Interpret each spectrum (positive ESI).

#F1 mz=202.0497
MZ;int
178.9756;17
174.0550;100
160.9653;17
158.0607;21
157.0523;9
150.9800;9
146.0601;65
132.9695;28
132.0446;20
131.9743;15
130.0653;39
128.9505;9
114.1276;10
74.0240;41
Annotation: Ion formula C11H8NO3+; adduct and structure open. Confidence 0.99. RT 2.1 min.
Assigned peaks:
174.0550: C10H8NO2+ (CO lost)
158.0607: C10H8NO+ (CO2 lost)
146.0601: C9H8NO+ (C2O2 lost)
132.0446: C8H6NO+ (C3H2O2 lost)
130.0653: C9H8N+ (C2O3 lost)

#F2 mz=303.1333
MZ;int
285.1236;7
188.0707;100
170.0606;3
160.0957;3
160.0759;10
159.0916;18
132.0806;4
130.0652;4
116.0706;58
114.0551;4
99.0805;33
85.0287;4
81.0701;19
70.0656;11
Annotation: Ion C16H19N2O4+, likely [M+H]+ of C16H18N2O4; structure open. Class: Carboxylic acids and derivatives. Confidence 0.97. RT 2.5 min.
Candidates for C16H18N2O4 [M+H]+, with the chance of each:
CC(=O)NC(=Cc1ccccc1)C(=O)N1CCCC1C(=O)O 0.07
CC(=O)CCC(=O)NC(Cc1c[nH]c2ccccc12)C(=O)O (in silico) 0.04
something else 0.89
Assigned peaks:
285.1236: C16H17N2O3+ (H2O lost)
188.0707: C11H10NO2+
160.0759: C10H10NO+
159.0916: C10H11N2+
130.0652: C9H8N+
116.0706: C5H10NO2+
114.0551: C5H8NO2+
99.0805: C6H11O+
81.0701: C6H9+
70.0656: C4H8N+

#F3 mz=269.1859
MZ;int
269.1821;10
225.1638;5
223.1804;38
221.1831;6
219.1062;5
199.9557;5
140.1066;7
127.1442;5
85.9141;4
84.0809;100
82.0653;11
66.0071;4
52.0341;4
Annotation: Ion formula C14H25N2O3+; adduct and structure open. Confidence 0.98. RT 2.8 min.
Assigned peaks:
223.1804: C13H23N2O+ (CH2O2 lost)
140.1066: C8H14NO+
84.0809: C5H10N+
82.0653: C5H8N+

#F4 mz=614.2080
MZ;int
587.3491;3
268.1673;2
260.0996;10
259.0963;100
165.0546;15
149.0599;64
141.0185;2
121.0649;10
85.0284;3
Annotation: Ion C27H36NO15+, likely [M+NH4]+ of C27H32O15; structure open. Class: Stilbenes. Confidence 0.99. RT 3.1 min.
Assigned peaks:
259.0963: C15H15O4+
165.0546: C9H9O3+
149.0599: C9H9O2+
121.0649: C8H9O+

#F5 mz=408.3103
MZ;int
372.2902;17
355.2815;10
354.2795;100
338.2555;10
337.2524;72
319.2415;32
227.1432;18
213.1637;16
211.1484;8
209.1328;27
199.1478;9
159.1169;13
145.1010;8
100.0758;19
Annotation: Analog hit: glycocholic acid | CC(CCC(=O)NCC(=O)O)C1CCC2C3C(O)CC4CC(O)CCC4(C)C3CC(O)C12C | [M+H]+ | delta -58.0055 | -C2H2O2. Likely C24H41NO4, observed as [M+H]+. The scaffold is a hypothesis. RT 4.5 min.
Assigned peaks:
372.2902: C24H38NO2+ (2 H2O lost)
354.2795: C24H36NO+ (3 H2O lost)
337.2524: C24H33O+ (H9NO3 lost)
319.2415: C24H31+ (H11NO4 lost)
213.1637: C16H21+
211.1484: C16H19+
209.1328: C16H17+
199.1478: C15H19+
159.1169: C12H15+
145.1010: C11H13+
100.0758: C5H10NO+
